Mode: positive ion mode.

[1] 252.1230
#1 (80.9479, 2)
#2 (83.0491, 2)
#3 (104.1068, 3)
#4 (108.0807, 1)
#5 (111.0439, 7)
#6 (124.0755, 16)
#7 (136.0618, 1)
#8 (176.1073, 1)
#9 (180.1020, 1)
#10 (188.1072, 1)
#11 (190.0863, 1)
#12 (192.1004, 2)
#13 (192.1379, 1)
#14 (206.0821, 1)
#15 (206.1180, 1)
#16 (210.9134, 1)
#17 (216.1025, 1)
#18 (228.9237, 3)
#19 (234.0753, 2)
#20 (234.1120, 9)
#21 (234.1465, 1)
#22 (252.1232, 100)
Ion formula C13H18NO4+; adduct and structure open. Estimated probability 1.00. RT = 47 s.
Peak assignments: m/z 83.0491 C5H7O+; m/z 104.1068 C5H14NO+; m/z 108.0807 C7H10N+; m/z 111.0439 C6H7O2+; m/z 124.0755 C7H10NO+; m/z 176.1073 C11H14NO+ (C2H4O3 lost); m/z 180.1020 C10H14NO2+ (C3H4O2 lost); m/z 188.1072 C12H14NO+ (CH2O2 + H2O lost); m/z 190.0863 C11H12NO2+ (C2H6O2 lost); m/z 206.1180 C12H16NO2+ (CH2O2 lost); m/z 216.1025 C13H14NO2+ (2 H2O lost); m/z 234.1120 C13H16NO3+ (H2O lost); m/z 252.1232 precursor

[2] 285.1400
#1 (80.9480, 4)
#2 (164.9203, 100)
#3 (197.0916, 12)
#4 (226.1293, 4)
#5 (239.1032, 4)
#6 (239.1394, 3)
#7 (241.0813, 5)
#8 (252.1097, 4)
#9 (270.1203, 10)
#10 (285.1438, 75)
No confident match or formula. RT = 47 s

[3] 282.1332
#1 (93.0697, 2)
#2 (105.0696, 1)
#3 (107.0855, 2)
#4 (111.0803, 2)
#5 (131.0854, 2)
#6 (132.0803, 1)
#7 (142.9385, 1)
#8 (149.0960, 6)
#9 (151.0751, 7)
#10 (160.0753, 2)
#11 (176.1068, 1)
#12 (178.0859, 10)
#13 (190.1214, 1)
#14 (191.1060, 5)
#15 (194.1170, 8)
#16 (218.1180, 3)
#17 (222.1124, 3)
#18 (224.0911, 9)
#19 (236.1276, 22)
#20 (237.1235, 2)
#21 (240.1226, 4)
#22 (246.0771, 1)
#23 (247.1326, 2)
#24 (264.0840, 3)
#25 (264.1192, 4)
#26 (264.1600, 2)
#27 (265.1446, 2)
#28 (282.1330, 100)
Ion C14H20NO5+, likely [M+H]+ of C14H19NO5; structure open. Likely class: Carboxylic acids and derivatives. Estimated probability 0.94. RT = 48 s.
Candidates for C14H19NO5 [M+H]+, with the chance of each: CC(=O)C=CC=C(C)C1CNC(C(=O)O)C1CC(=O)O (in silico), p=0.22; other, p=0.78
Peak assignments: m/z 93.0697 C7H9+; m/z 107.0855 C8H11+; m/z 111.0803 C7H11O+; m/z 131.0854 C10H11+; m/z 132.0803 C9H10N+; m/z 149.0960 C10H13O+; m/z 151.0751 C9H11O2+; m/z 160.0753 C10H10NO+; m/z 176.1068 C11H14NO+; m/z 178.0859 C10H12NO2+; m/z 191.1060 C12H15O2+ (C2H5NO3 lost); m/z 194.1170 C11H16NO2+ (C3H4O3 lost); m/z 218.1180 C13H16NO2+ (CH2O2 + H2O lost); m/z 222.1124 C12H16NO3+ (C2H4O2 lost); m/z 224.0911 C11H14NO4+ (C3H6O lost); m/z 236.1276 C13H18NO3+ (CH2O2 lost); m/z 240.1226 C12H18NO4+ (C2H2O lost); m/z 282.1330 precursor

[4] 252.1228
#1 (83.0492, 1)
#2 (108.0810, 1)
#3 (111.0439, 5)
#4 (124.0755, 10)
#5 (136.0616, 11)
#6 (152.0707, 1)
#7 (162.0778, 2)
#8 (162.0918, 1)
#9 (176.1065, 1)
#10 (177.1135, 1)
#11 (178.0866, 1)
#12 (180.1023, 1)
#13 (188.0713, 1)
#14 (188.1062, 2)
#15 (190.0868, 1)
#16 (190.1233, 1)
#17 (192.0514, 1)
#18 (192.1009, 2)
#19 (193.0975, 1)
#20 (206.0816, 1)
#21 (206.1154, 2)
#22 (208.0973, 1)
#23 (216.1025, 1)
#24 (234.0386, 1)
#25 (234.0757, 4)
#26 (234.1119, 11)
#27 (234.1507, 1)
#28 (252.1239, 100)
Ion formula C13H18NO4+; adduct and structure open. Estimated probability 0.99. RT = 53 s.
Peak assignments: m/z 83.0492 C5H7O+; m/z 108.0810 C7H10N+; m/z 111.0439 C6H7O2+; m/z 124.0755 C7H10NO+; m/z 152.0707 C8H10NO2+; m/z 162.0918 C10H12NO+ (C3H6O3 lost); m/z 176.1065 C11H14NO+ (C2H4O3 lost); m/z 178.0866 C10H12NO2+ (C3H6O2 lost); m/z 180.1023 C10H14NO2+ (C3H4O2 lost); m/z 188.1062 C12H14NO+ (CH2O2 + H2O lost); m/z 190.0868 C11H12NO2+ (C2H6O2 lost); m/z 192.1009 C11H14NO2+ (C2H4O2 lost); m/z 206.0816 C11H12NO3+ (C2H6O lost); m/z 208.0973 C11H14NO3+ (C2H4O lost); m/z 234.1119 C13H16NO3+ (H2O lost); m/z 252.1239 precursor

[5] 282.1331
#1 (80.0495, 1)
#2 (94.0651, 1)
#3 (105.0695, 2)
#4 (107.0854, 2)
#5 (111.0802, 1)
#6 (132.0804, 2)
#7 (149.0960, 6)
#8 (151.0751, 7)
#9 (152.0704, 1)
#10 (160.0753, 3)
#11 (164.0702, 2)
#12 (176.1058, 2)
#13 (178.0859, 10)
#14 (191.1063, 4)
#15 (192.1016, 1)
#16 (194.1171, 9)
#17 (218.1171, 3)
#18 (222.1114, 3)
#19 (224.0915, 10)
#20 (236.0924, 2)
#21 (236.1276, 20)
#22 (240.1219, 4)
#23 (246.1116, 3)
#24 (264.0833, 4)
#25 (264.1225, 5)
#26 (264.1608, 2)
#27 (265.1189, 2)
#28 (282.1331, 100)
Ion C14H20NO5+, likely [M+H]+ of C14H19NO5; structure open. Likely class: Carboxylic acids and derivatives. Estimated probability 0.94. RT = 55 s.
Candidates for C14H19NO5 [M+H]+, with the chance of each: CC(=O)C=CC=C(C)C1CNC(C(=O)O)C1CC(=O)O (in silico), p=0.22; other, p=0.78
Peak assignments: m/z 80.0495 C5H6N+; m/z 94.0651 C6H8N+; m/z 105.0695 C8H9+; m/z 107.0854 C8H11+; m/z 111.0802 C7H11O+; m/z 132.0804 C9H10N+; m/z 149.0960 C10H13O+; m/z 151.0751 C9H11O2+; m/z 152.0704 C8H10NO2+; m/z 160.0753 C10H10NO+; m/z 164.0702 C9H10NO2+; m/z 176.1058 C11H14NO+; m/z 178.0859 C10H12NO2+; m/z 191.1063 C12H15O2+ (C2H5NO3 lost); m/z 192.1016 C11H14NO2+ (C3H6O3 lost); m/z 194.1171 C11H16NO2+ (C3H4O3 lost); m/z 218.1171 C13H16NO2+ (CH2O2 + H2O lost); m/z 222.1114 C12H16NO3+ (C2H4O2 lost); m/z 224.0915 C11H14NO4+ (C3H6O lost); m/z 236.1276 C13H18NO3+ (CH2O2 lost); m/z 240.1219 C12H18NO4+ (C2H2O lost); m/z 246.1116 C14H16NO3+ (2 H2O lost); m/z 264.1225 C14H18NO4+ (H2O lost); m/z 282.1331 precursor

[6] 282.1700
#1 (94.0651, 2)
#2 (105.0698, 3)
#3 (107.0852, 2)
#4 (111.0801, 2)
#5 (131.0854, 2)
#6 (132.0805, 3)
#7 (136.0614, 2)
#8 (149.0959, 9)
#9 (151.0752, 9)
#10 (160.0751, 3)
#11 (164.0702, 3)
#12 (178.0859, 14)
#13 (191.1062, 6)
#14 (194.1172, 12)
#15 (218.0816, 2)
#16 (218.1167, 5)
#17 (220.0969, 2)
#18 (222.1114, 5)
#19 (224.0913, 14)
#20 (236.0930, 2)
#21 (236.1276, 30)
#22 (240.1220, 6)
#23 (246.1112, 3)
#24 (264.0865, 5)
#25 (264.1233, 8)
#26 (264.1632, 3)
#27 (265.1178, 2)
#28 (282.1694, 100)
Ion formula C15H24NO4+; adduct and structure open. Estimated probability 1.00. RT = 57 s.
Peak assignments: m/z 94.0651 C6H8N+; m/z 105.0698 C8H9+; m/z 107.0852 C8H11+; m/z 111.0801 C7H11O+; m/z 131.0854 C10H11+; m/z 132.0805 C9H10N+; m/z 149.0959 C10H13O+; m/z 151.0752 C9H11O2+; m/z 164.0702 C9H10NO2+; m/z 178.0859 C10H12NO2+; m/z 191.1062 C12H15O2+ (C3H9NO2 lost); m/z 194.1172 C11H16NO2+ (C4H8O2 lost); m/z 218.1167 C13H16NO2+ (C2H8O2 lost); m/z 220.0969 C12H14NO3+ (C3H10O lost); m/z 222.1114 C12H16NO3+ (C3H8O lost); m/z 224.0913 C11H14NO4+ (C4H10 lost); m/z 236.1276 C13H18NO3+ (C2H6O lost); m/z 240.1220 C12H18NO4+ (C3H6 lost); m/z 282.1694 precursor

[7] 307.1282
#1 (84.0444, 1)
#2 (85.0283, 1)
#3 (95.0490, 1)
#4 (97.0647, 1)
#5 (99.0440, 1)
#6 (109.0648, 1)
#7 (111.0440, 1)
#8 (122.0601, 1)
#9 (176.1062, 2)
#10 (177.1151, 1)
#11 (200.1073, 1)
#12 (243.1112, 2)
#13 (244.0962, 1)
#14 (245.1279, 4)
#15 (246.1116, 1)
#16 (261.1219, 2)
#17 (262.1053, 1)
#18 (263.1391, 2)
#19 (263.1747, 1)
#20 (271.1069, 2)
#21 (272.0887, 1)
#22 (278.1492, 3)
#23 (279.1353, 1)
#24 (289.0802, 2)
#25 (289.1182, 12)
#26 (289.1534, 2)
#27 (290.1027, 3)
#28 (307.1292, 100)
Ion formula C15H19N2O5+; adduct and structure open. Estimated probability 1.00. RT = 58 s.
Peak assignments: m/z 84.0444 C4H6NO+; m/z 85.0283 C4H5O2+; m/z 95.0490 C6H7O+; m/z 97.0647 C6H9O+; m/z 99.0440 C5H7O2+; m/z 109.0648 C7H9O+; m/z 111.0440 C6H7O2+; m/z 122.0601 C7H8NO+; m/z 176.1062 C11H14NO+; m/z 200.1073 C13H14NO+; m/z 244.0962 C14H14NO3+ (CH5NO2 lost); m/z 245.1279 C14H17N2O2+ (CH2O3 lost); m/z 246.1116 C14H16NO3+ (CH3NO2 lost); m/z 261.1219 C14H17N2O3+ (CH2O2 lost); m/z 263.1391 C14H19N2O3+ (CO2 lost); m/z 271.1069 C15H15N2O3+ (2 H2O lost); m/z 289.1182 C15H17N2O4+ (H2O lost); m/z 290.1027 C15H16NO5+ (NH3 lost); m/z 307.1292 precursor

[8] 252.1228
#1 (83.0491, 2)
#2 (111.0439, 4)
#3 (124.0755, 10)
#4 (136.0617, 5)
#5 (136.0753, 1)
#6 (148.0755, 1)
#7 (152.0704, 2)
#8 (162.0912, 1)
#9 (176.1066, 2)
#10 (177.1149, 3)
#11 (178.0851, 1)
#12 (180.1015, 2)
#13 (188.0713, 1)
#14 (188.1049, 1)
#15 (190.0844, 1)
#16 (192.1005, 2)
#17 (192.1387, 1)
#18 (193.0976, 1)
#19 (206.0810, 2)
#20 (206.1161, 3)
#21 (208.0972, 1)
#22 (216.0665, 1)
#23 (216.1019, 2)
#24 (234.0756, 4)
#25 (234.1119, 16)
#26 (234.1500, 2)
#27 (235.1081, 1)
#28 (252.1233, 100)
Ion formula C13H18NO4+; adduct and structure open. Estimated probability 1.00. RT = 58 s.
Peak assignments: m/z 83.0491 C5H7O+; m/z 111.0439 C6H7O2+; m/z 124.0755 C7H10NO+; m/z 136.0753 C8H10NO+; m/z 148.0755 C9H10NO+; m/z 152.0704 C8H10NO2+; m/z 162.0912 C10H12NO+ (C3H6O3 lost); m/z 176.1066 C11H14NO+ (C2H4O3 lost); m/z 177.1149 C11H15NO+•; m/z 178.0851 C10H12NO2+ (C3H6O2 lost); m/z 180.1015 C10H14NO2+ (C3H4O2 lost); m/z 206.0810 C11H12NO3+ (C2H6O lost); m/z 208.0972 C11H14NO3+ (C2H4O lost); m/z 216.1019 C13H14NO2+ (2 H2O lost); m/z 234.1119 C13H16NO3+ (H2O lost); m/z 252.1233 precursor

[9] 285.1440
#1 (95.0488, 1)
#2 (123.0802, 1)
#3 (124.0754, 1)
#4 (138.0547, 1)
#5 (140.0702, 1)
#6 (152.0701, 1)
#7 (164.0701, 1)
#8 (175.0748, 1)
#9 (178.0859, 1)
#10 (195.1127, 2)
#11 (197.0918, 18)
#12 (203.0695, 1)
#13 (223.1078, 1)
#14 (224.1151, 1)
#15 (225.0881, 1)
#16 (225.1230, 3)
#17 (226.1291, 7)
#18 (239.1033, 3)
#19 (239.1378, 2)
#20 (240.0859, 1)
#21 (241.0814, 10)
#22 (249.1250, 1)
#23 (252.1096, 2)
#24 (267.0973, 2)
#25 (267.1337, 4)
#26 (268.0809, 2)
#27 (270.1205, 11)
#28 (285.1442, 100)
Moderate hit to Palythene, CC=CNC1=C(OC)C(=NCC(=O)O)CC(O)(CO)C1; C13H20N2O5 as [M+H]+. The formula is firmer than the structure. Ambiguous: CCC=NC1=C(OC)C(=NCC(=O)O)CC(O)(CO)C1 fits too. Belongs to Organic acids and derivatives / Carboxylic acids and derivatives. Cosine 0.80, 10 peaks. RT = 60 s.
Peak assignments: m/z 138.0547 C7H8NO2+; m/z 178.0859 C10H12NO2+; m/z 195.1127 C10H15N2O2+ (C3H6O3 lost); m/z 197.0918 C9H13N2O3+ (C4H8O2 lost); m/z 241.0814 C10H13N2O5+ (C3H8 lost); m/z 267.1337 C13H19N2O4+ (H2O lost); m/z 270.1205 C12H18N2O5+•; m/z 285.1442 precursor

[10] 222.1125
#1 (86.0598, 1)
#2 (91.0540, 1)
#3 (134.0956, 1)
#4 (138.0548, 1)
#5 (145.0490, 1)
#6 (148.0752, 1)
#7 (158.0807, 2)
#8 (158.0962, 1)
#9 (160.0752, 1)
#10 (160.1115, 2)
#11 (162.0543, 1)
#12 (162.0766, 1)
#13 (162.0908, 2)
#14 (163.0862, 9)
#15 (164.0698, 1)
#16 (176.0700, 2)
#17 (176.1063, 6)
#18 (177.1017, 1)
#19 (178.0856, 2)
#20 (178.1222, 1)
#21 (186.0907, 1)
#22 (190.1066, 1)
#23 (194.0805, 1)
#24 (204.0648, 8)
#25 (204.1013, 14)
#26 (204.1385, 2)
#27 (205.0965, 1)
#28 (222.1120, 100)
Ion formula C12H16NO3+; adduct and structure open. Estimated probability 0.98. RT = 60 s.
Peak assignments: m/z 86.0598 C4H8NO+; m/z 91.0540 C7H7+; m/z 134.0956 C9H12N+ (C3H4O3 lost); m/z 138.0548 C7H8NO2+ (C5H8O lost); m/z 148.0752 C9H10NO+ (C3H6O2 lost); m/z 158.0807 C7H12NO3+ (C5H4 lost); m/z 158.0962 C11H12N+ (CH2O2 + H2O lost); m/z 160.0752 C10H10NO+ (C2H6O2 lost); m/z 160.1115 C11H14N+ (CH2O3 lost); m/z 162.0543 C9H8NO2+ (C3H8O lost); m/z 162.0908 C10H12NO+ (C2H4O2 lost); m/z 164.0698 C9H10NO2+ (C3H6O lost); m/z 176.0700 C10H10NO2+ (C2H6O lost); m/z 176.1063 C11H14NO+ (CH2O2 lost); m/z 178.0856 C10H12NO2+ (C2H4O lost); m/z 178.1222 C11H16NO+ (CO2 lost); m/z 186.0907 C12H12NO+ (2 H2O lost); m/z 194.0805 C10H12NO3+ (C2H4 lost); m/z 204.1013 C12H14NO2+ (H2O lost); m/z 222.1120 precursor

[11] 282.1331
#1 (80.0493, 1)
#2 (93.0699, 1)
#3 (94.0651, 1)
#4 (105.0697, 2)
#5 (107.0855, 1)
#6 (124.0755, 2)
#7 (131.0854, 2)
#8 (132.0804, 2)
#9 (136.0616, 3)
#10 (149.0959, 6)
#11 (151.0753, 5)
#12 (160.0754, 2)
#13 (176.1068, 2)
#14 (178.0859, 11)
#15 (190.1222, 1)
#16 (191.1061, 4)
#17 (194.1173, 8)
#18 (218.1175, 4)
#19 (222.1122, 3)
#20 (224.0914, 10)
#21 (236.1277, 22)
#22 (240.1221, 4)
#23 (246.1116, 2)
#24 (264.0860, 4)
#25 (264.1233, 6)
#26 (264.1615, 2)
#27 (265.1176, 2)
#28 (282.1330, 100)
Ion C14H20NO5+, likely [M+H]+ of C14H19NO5; structure open. Likely class: Carboxylic acids and derivatives. Estimated probability 0.94. RT = 61 s.
Candidates for C14H19NO5 [M+H]+, with the chance of each: CC(=O)C=CC=C(C)C1CNC(C(=O)O)C1CC(=O)O (in silico), p=0.22; other, p=0.78
Peak assignments: m/z 80.0493 C5H6N+; m/z 93.0699 C7H9+; m/z 94.0651 C6H8N+; m/z 105.0697 C8H9+; m/z 107.0855 C8H11+; m/z 124.0755 C7H10NO+; m/z 131.0854 C10H11+; m/z 132.0804 C9H10N+; m/z 149.0959 C10H13O+; m/z 151.0753 C9H11O2+; m/z 160.0754 C10H10NO+; m/z 176.1068 C11H14NO+; m/z 178.0859 C10H12NO2+; m/z 190.1222 C12H16NO+ (C2H4O4 lost); m/z 191.1061 C12H15O2+ (C2H5NO3 lost); m/z 194.1173 C11H16NO2+ (C3H4O3 lost); m/z 218.1175 C13H16NO2+ (CH2O2 + H2O lost); m/z 222.1122 C12H16NO3+ (C2H4O2 lost); m/z 224.0914 C11H14NO4+ (C3H6O lost); m/z 236.1277 C13H18NO3+ (CH2O2 lost); m/z 240.1221 C12H18NO4+ (C2H2O lost); m/z 246.1116 C14H16NO3+ (2 H2O lost); m/z 264.1233 C14H18NO4+ (H2O lost); m/z 282.1330 precursor

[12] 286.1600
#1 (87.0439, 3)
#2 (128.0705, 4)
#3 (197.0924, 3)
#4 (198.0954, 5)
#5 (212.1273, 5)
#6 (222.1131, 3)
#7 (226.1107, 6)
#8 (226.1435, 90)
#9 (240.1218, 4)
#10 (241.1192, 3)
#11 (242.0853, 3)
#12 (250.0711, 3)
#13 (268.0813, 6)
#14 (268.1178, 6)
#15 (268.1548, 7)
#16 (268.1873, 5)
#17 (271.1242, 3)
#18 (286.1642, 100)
Unknown. RT = 62 s
